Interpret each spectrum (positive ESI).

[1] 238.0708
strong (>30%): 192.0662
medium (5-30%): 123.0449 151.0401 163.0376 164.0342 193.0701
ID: Ion C11H12NO5+, likely [M+H]+ of C11H11NO5; structure open. Estimated probability 0.98. It comes off at 2.3 min.
Chance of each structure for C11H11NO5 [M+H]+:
CC(C(=O)O)N1Cc2c(O)cc(O)cc2C1=O (in silico): 0.19
something else: 0.81
Peak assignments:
192.0662 = C10H10NO3+ (CH2O2 lost)
164.0342 = C8H6NO3+ (C3H6O2 lost)
123.0449 = C7H7O2+ (C4H5NO3 lost)

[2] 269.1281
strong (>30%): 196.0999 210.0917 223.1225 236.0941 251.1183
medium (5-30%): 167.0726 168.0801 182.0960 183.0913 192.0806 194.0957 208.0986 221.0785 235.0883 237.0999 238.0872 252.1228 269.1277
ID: Ion C16H17N2O2+, likely [M+H]+ of C16H16N2O2; structure open. Estimated probability 0.97. It comes off at 2.6 min.
Chance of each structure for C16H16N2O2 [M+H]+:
Rugulovasine B, CNC1Cc2c[nH]c3cccc(c23)C12C=C(C)C(=O)O2: 0.29
CC1=CC2(O)c3cccc4[nH]cc(c34)CC2N(C)C1=O: 0.08
something else: 0.63
Peak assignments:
269.1277 = C16H17N2O2+ (precursor)
251.1183 = C16H15N2O+ (H2O lost)
238.0872 = C15H12NO2+ (CH5N lost)
236.0941 = C15H12N2O+•
223.1225 = C15H15N2+ (CH2O2 lost)
210.0917 = C14H12NO+ (C2H5NO lost)
208.0986 = C14H12N2+•
196.0999 = C13H12N2+•
194.0957 = C14H12N+ (C2H5NO2 lost)
192.0806 = C14H10N+ (C2H7NO2 lost)
183.0913 = C12H11N2+ (C4H6O2 lost)
182.0960 = C13H12N+ (C3H5NO2 lost)
168.0801 = C12H10N+ (C4H7NO2 lost)
167.0726 = C12H9N+•

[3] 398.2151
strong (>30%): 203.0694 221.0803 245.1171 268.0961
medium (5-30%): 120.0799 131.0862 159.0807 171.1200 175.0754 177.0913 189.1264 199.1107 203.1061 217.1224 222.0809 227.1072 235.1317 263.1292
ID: Ion C20H32NO7+, likely [M+NH4]+ of C20H28O7; structure open. Likely class: Prenol lipids. Estimated probability 0.96. It comes off at 3.3 min.
Peak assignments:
263.1292 = C15H19O4+ (C5H13NO3 lost)
235.1317 = C14H19O3+ (C6H13NO4 lost)
221.0803 = C12H13O4+ (C8H19NO3 lost)
217.1224 = C14H17O2+ (C6H15NO5 lost)
203.1061 = C13H15O2+ (C7H17NO5 lost)
203.0694 = C12H11O3+ (C8H21NO4 lost)
199.1107 = C14H15O+ (C6H17NO6 lost)
189.1264 = C13H17O+
177.0913 = C11H13O2+
175.0754 = C11H11O2+
159.0807 = C11H11O+
131.0862 = C10H11+

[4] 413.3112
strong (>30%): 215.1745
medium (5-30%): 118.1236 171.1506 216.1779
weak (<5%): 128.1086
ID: Ion C21H41N4O4+, likely [M+H]+ of C21H40N4O4; structure open. Estimated probability 0.99. It comes off at 3.3 min.
Peak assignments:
215.1745 = C11H23N2O2+ (C10H18N2O2 lost)
118.1236 = C6H16NO+

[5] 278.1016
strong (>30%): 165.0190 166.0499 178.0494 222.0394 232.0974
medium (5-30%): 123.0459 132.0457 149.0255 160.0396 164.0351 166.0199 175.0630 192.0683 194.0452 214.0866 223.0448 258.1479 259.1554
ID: The ion is C14H16NO5+. Estimated probability 0.99. It comes off at 3.7 min.
Peak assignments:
232.0974 = C13H14NO3+ (CH2O2 lost)
222.0394 = C10H8NO5+ (C4H8 lost)
214.0866 = C13H12NO2+ (CH2O2 + H2O lost)
194.0452 = C9H8NO4+ (C5H8O lost)
178.0494 = C9H8NO3+ (C5H8O2 lost)
175.0630 = C10H9NO2+•
166.0499 = C8H8NO3+ (C6H8O2 lost)
165.0190 = C8H5O4+ (C6H11NO lost)
164.0351 = C8H6NO3+ (C6H10O2 lost)
160.0396 = C9H6NO2+ (C5H10O3 lost)

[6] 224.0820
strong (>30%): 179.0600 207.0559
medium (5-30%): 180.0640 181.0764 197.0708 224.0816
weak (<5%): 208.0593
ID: [M+H]+ of phenazine-1-carboxamide (C13H9N3O); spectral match. NC(=O)c1cccc2nc3ccccc3nc12. It comes off at 3.8 min.
Peak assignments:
224.0816 = C13H10N3O+ (precursor)
207.0559 = C13H7N2O+ (NH3 lost)
197.0708 = C12H9N2O+ (HCN lost)
179.0600 = C12H7N2+ (CH3NO lost)

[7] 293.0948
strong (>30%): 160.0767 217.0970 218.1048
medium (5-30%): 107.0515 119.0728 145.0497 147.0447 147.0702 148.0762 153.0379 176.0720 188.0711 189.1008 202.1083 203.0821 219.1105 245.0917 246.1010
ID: Ion C14H17N2O3S+, likely [M+H]+ of C14H16N2O3S; structure open. Estimated probability 0.98. It comes off at 3.8 min.
Chance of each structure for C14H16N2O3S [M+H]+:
CSC1C(=O)N(C)C(=Cc2ccc(O)cc2)C(=O)N1C (in silico): 0.19
something else: 0.81
Peak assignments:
246.1010 = C13H14N2O3+•
245.0917 = C13H13N2O3+ (CH4S lost)
218.1048 = C12H14N2O2+•
217.0970 = C12H13N2O2+ (C2H4OS lost)
203.0821 = C11H11N2O2+ (C3H6OS lost)
188.0711 = C11H10NO2+ (C3H7NOS lost)
160.0767 = C10H10NO+ (C4H7NO2S lost)
153.0379 = C8H9OS+ (C6H8N2O2 lost)
148.0762 = C9H10NO+ (C5H7NO2S lost)
147.0447 = C9H7O2+ (C5H10N2OS lost)

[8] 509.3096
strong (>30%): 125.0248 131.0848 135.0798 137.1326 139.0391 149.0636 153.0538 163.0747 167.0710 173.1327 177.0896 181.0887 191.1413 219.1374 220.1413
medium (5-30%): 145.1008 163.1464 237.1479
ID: The ion is C28H45O8+. Estimated probability 0.99. It comes off at 3.9 min.
Chance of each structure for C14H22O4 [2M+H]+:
C=C1C(=O)OC(CCCCCCCC)C1C(=O)O: 0.30
something else: 0.70
Peak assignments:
237.1479 = C14H21O3+
219.1374 = C14H19O2+
173.1327 = C13H17+
167.0710 = C9H11O3+
163.0747 = C10H11O2+
153.0538 = C8H9O3+
145.1008 = C11H13+
139.0391 = C7H7O3+
137.1326 = C10H17+
135.0798 = C9H11O+
131.0848 = C10H11+

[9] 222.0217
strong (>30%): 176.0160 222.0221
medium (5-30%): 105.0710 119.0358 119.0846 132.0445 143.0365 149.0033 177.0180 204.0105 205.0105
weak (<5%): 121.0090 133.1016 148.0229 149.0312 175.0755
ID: Ion C10H8NO3S+, likely [M+H]+ of C10H7NO3S; structure open. Estimated probability 0.98. It comes off at 4.0 min.
Chance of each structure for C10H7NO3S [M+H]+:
Aeruginoic acid, O=C(O)c1csc(-c2ccccc2O)n1: 0.27
2-(3-hydroxyphenyl)-1,3-thiazole-4-carboxylic acid, O=C(O)c1csc(-c2cccc(O)c2)n1: 0.04
something else: 0.69
Peak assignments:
222.0221 = C10H8NO3S+ (precursor)
204.0105 = C10H6NO2S+ (H2O lost)
176.0160 = C9H6NOS+ (CH2O2 lost)
132.0445 = C8H6NO+ (C2H2O2S lost)

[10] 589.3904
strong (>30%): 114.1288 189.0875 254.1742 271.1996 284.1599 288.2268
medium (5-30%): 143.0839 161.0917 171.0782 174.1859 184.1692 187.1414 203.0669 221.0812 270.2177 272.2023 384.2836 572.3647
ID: Ion C27H53N6O8+, likely [M+H]+ of C27H52N6O8; structure open. Estimated probability 0.91. It comes off at 4.1 min.
Peak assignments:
572.3647 = C27H50N5O8+ (NH3 lost)
284.1599 = C13H22N3O4+
270.2177 = C14H28N3O2+
254.1742 = C14H24NO3+
184.1692 = C11H22NO+
174.1859 = C10H24NO+
171.0782 = C10H9N3+•
161.0917 = C6H13N2O3+

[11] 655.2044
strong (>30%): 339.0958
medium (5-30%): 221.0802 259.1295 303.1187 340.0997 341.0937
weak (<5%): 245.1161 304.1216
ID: The ion is C30H42Cl2NaO10+. Estimated probability 0.90. It comes off at 4.3 min.
Peak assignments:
339.0958 = C15H21ClNaO5+
303.1187 = C15H20NaO5+
259.1295 = C14H20NaO3+
221.0802 = C12H13O4+

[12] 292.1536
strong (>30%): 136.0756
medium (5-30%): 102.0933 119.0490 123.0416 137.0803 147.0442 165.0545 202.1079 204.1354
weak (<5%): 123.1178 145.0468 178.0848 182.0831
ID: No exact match. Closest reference: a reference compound, CCCCCC(=O)NC(Cc1ccc(O)cc1)C(=O)O ([M+H]+ 280.1543), shifted by +12.0000 (+C). So [M+H]+ of C16H21NO4. The scaffold is a hypothesis. It comes off at 4.4 min.
Peak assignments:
165.0545 = C9H9O3+ (C7H13NO lost)
147.0442 = C9H7O2+ (C7H15NO2 lost)
136.0756 = C8H10NO+ (C8H12O3 lost)
119.0490 = C8H7O+ (C8H15NO3 lost)

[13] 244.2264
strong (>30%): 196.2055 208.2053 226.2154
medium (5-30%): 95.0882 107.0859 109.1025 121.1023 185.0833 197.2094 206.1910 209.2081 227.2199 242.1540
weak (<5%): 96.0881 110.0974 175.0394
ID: Ion C14H30NO2+, likely [M+H]+ of C14H29NO2; structure open. Estimated probability 0.95. It comes off at 4.5 min.
Peak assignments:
226.2154 = C14H28NO+ (H2O lost)
208.2053 = C14H26N+ (2 H2O lost)
196.2055 = C13H26N+ (CH4O2 lost)
110.0974 = C7H12N+ (C7H18O2 lost)
107.0859 = C8H11+ (C6H19NO2 lost)

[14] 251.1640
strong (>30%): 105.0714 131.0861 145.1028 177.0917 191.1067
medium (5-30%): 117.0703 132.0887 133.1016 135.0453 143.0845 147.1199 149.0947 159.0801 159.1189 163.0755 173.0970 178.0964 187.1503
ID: Ion C15H23O3+, likely [M+H]+ of C15H22O3; structure open. Estimated probability 0.94. It comes off at 4.7 min.
Peak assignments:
191.1067 = C12H15O2+ (C3H8O lost)
177.0917 = C11H13O2+ (C4H10O lost)
173.0970 = C12H13O+ (C3H10O2 lost)
163.0755 = C10H11O2+ (C5H12O lost)
133.1016 = C10H13+ (C5H10O3 lost)
131.0861 = C10H11+ (C5H12O3 lost)
117.0703 = C9H9+ (C6H14O3 lost)

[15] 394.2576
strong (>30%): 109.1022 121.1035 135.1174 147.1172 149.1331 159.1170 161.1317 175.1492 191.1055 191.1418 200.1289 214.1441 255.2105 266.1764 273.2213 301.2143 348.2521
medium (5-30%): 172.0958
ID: Ion C22H36NO5+, likely [M+H]+ of C22H35NO5; structure open. Estimated probability 0.97. It comes off at 4.9 min.
Peak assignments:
348.2521 = C21H34NO3+ (CH2O2 lost)
273.2213 = C19H29O+ (C3H7NO4 lost)
266.1764 = C15H24NO3+ (C7H12O2 lost)
255.2105 = C19H27+ (C3H9NO5 lost)
214.1441 = C11H20NO3+ (C11H16O2 lost)
200.1289 = C10H18NO3+ (C12H18O2 lost)
172.0958 = C8H14NO3+
161.1317 = C12H17+
159.1170 = C12H15+
149.1331 = C11H17+
147.1172 = C11H15+
135.1174 = C10H15+
109.1022 = C8H13+

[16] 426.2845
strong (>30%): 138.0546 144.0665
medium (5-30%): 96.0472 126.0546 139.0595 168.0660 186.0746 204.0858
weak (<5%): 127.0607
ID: The ion is C23H40NO6+. Estimated probability 0.99. It comes off at 5.1 min.
Peak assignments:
204.0858 = C8H14NO5+
168.0660 = C8H10NO3+
144.0665 = C6H10NO3+
138.0546 = C7H8NO2+
126.0546 = C6H8NO2+

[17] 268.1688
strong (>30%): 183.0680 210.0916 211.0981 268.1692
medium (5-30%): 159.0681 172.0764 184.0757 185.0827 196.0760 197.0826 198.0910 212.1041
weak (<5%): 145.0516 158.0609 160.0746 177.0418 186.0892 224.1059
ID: Level 4: C18H21NO | [M+H]+. It comes off at 5.2 min.
Peak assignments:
268.1692 = C18H22NO+ (precursor)
224.1059 = C15H14NO+ (C3H8 lost)
211.0981 = C14H13NO+•
210.0916 = C14H12NO+ (C4H10 lost)
198.0910 = C13H12NO+ (C5H10 lost)
197.0826 = C13H11NO+•
196.0760 = C13H10NO+ (C5H12 lost)
185.0827 = C12H11NO+•
184.0757 = C12H10NO+ (C6H12 lost)
183.0680 = C12H9NO+•
172.0764 = C11H10NO+ (C7H12 lost)
159.0681 = C10H9NO+•
158.0609 = C10H8NO+ (C8H14 lost)

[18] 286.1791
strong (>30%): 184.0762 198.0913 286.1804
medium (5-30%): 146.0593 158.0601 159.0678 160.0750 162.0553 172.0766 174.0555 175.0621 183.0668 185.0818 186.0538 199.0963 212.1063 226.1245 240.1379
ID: [M+H]+ of C18H23NO2; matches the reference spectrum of CCCCCC=CCc1c(C)c(O)c2ccccc2[n+]1[O-]. It comes off at 5.3 min.
Peak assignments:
286.1804 = C18H24NO2+ (precursor)
240.1379 = C16H18NO+ (C2H6O lost)
212.1063 = C14H14NO+ (C4H10O lost)
198.0913 = C13H12NO+ (C5H12O lost)
184.0762 = C12H10NO+ (C6H14O lost)
183.0668 = C12H9NO+•
175.0621 = C10H9NO2+•
174.0555 = C10H8NO2+ (*c1c(C)c(O)c2ccccc2[n+]1[O-])
172.0766 = C11H10NO+ (C7H14O lost)
162.0553 = C9H8NO2+ (C9H16 lost)
160.0750 = C10H10NO+ (C8H14O lost)
159.0678 = C10H9NO+•
158.0601 = C10H8NO+ (C8H16O lost)
146.0593 = C9H8NO+ (C9H16O lost)

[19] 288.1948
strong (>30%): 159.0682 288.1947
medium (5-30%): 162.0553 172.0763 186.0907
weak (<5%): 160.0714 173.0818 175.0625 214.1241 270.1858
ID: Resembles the [M+H]+ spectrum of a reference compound (CCCCCCCCCc1c(C)c(O)c2ccccc2[n+]1[O-], m/z 302.2115); the precursor differs by -CH2. Likely C18H25NO2, observed as [M+H]+. Probably one CH2 fewer (demethylated form or lower homolog); the site is not known. The scaffold is a hypothesis. It comes off at 5.5 min.
Peak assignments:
288.1947 = C18H26NO2+ (precursor)
270.1858 = C18H24NO+ (H2O lost)
186.0907 = C12H12NO+ (C6H14O lost)
172.0763 = C11H10NO+ (C7H16O lost)
162.0553 = C9H8NO2+ (C9H18 lost)
159.0682 = C10H9NO+•

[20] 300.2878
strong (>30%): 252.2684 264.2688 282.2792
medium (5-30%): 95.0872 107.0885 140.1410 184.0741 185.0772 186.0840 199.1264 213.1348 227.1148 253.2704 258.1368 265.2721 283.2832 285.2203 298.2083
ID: The ion is C18H38NO2+. Estimated probability 0.97. It comes off at 5.7 min.
Peak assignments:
282.2792 = C18H36NO+ (H2O lost)
264.2688 = C18H34N+ (2 H2O lost)
252.2684 = C17H34N+ (CH4O2 lost)

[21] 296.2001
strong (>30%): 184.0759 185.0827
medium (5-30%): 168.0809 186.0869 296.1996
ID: Precursor ion composition C20H26NO+; no structure assigned. It comes off at 5.7 min.
Peak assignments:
296.1996 = C20H26NO+ (precursor)
185.0827 = C12H11NO+•
184.0759 = C12H10NO+ (C8H16 lost)
168.0809 = C12H10N+ (C8H16O lost)

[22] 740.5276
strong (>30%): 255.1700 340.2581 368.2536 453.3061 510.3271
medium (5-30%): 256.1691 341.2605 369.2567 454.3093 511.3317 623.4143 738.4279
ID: Ion C37H70N7O8+, likely [M+H]+ of C37H69N7O8; structure open. Estimated probability 0.91. It comes off at 5.8 min.
Peak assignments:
623.4143 = C31H55N6O7+ (C6H15NO lost)
453.3061 = C23H41N4O5+
368.2536 = C19H34N3O4+
256.1691 = C17H22NO+
255.1700 = C13H23N2O3+

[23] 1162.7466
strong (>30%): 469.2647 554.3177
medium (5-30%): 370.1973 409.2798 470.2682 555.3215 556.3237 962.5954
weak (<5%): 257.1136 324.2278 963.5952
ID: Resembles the [M+H]+ spectrum of Trichodermide D (CCC(C)C(NC(=O)C(CCC(N)=O)NC(=O)C(C)(C)NC(C)=O)C(=O)NC(C(=O)NC(C)(C)C(=O)N1CCCC1C(=O)NC(C(=O)NC(CC(C)C)C(=O)NC(C)(C)C(=O)N1CCCC1C(=O)NC(CO)C(C)C)C(C)CC)C(C)C, m/z 1161.7606); the precursor differs by +O -HN. Formula C57H99N11O14, [M+H]+. Most simply NH replaced by O (such as amide to acid), position undetermined. It comes off at 6.1 min.
Peak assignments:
324.2278 = C17H30N3O3+

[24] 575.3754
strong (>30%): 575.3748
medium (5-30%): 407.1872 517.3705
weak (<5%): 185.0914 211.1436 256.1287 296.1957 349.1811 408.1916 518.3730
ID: Ion C28H56NaO10+, likely [M+Na]+ of C28H56O10; structure open. Estimated probability 0.98. It comes off at 6.4 min.
Chance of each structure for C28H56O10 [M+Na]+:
CCCCCCCCCCCCOCCOCCOCCOCCOCCOCCOCCOCC(=O)O: 0.45
CCCCCCCCCCCCOC(=O)COCCOCCOCCOCCOCCOCCOCCO (in silico): 0.05
something else: 0.50
Peak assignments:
575.3748 = C28H56NaO10+ (precursor)
517.3705 = C26H54NaO8+ (C2H2O2 lost)
407.1872 = C16H32NaO10+ (C12H24 lost)

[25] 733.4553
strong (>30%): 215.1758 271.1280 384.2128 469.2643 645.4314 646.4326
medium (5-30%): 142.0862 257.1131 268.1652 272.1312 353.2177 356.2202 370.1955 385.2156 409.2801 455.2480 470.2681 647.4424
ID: Unassigned. It comes off at 6.5 min.

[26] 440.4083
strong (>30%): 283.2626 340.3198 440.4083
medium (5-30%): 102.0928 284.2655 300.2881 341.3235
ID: Ion C27H54NO3+, likely [M+H]+ of C27H53NO3; structure open. Estimated probability 0.93. It comes off at 6.6 min.
Chance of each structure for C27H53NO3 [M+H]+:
CCCCCCCCCCCCCCCC(=O)OCCN1C(C)(C)CC(O)CC1(C)C (in silico): 0.20
something else: 0.80
Peak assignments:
440.4083 = C27H54NO3+ (precursor)
340.3198 = C21H42NO2+ (C6H12O lost)
300.2881 = C18H38NO2+ (C9H16O lost)
283.2626 = C18H35O2+ (C9H19NO lost)

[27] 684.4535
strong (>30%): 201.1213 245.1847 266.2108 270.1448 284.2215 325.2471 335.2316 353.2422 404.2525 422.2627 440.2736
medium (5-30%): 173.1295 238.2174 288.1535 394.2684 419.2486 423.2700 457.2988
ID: Ion C34H62N5O9+, likely [M+H]+ of C34H61N5O9; structure open. Estimated probability 0.98. It comes off at 6.7 min.
Peak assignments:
423.2700 = C19H39N2O8+
419.2486 = C18H35N4O7+
394.2684 = C21H36N3O4+
284.2215 = C16H30NO3+
270.1448 = C12H20N3O4+
266.2108 = C16H28NO2+
238.2174 = C15H28NO+

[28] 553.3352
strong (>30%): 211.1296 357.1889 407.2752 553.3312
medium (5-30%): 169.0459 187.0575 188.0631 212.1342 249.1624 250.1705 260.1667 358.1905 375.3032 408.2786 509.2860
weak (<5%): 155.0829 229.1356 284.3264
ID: Ion C28H50NaO9+, likely [M+Na]+ of C28H50O9; structure open. Estimated probability 0.94. It comes off at 6.8 min.
Chance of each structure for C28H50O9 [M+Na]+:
CCCCCCC=CCC(CC(=O)OC(CCCCCCC)CC(=O)O)OC1OC(C)C(O)C(O)C1O: 0.12
CCCCCCCC=CC(CC(=O)O)OC(=O)CC(CCCCCCC)OC1OC(C)C(O)C(O)C1O (in silico): 0.11
something else: 0.77
Peak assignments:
553.3312 = C28H50NaO9+ (precursor)
407.2752 = C22H40NaO5+ (C6H10O4 lost)
211.1296 = C10H20NaO3+
187.0575 = C6H12NaO5+

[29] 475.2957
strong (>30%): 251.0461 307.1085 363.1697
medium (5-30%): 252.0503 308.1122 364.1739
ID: Ion C28H44O4P+, likely [M+H]+ of C28H43O4P; structure open. Likely class: Organic phosphoric acids and derivatives. Estimated probability 0.90. It comes off at 7.0 min.
Chance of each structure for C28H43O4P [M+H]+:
bis(2,4-ditert-butylphenyl) hydrogen phosphate, CC(C)(C)c1ccc(OP(=O)(O)Oc2ccc(C(C)(C)C)cc2C(C)(C)C)c(C(C)(C)C)c1: 0.30
bis(2,6-ditert-butylphenyl) hydrogen phosphate, CC(C)(C)c1cccc(C(C)(C)C)c1OP(=O)(O)Oc1c(C(C)(C)C)cccc1C(C)(C)C: 0.07
CC(C)(C)CC(C)(C)c1ccc(OP(=O)(O)Oc2ccc(C(C)(C)CC(C)(C)C)cc2)cc1: 0.04
bis(3,5-ditert-butylphenyl) hydrogen phosphate, CC(C)(C)c1cc(OP(=O)(O)Oc2cc(C(C)(C)C)cc(C(C)(C)C)c2)cc(C(C)(C)C)c1: 0.03
something else: 0.56
Peak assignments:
307.1085 = C16H20O4P+ (C12H24 lost)
251.0461 = C12H12O4P+

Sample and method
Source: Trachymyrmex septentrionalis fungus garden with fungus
MS platform: maXis
Sample metadata: strain: JKS1884; extract: dichloromethane-methanol 2:1; material: fungus garden; method: C18 reverse phase, ESI positive, maXis Q-TOF
Study: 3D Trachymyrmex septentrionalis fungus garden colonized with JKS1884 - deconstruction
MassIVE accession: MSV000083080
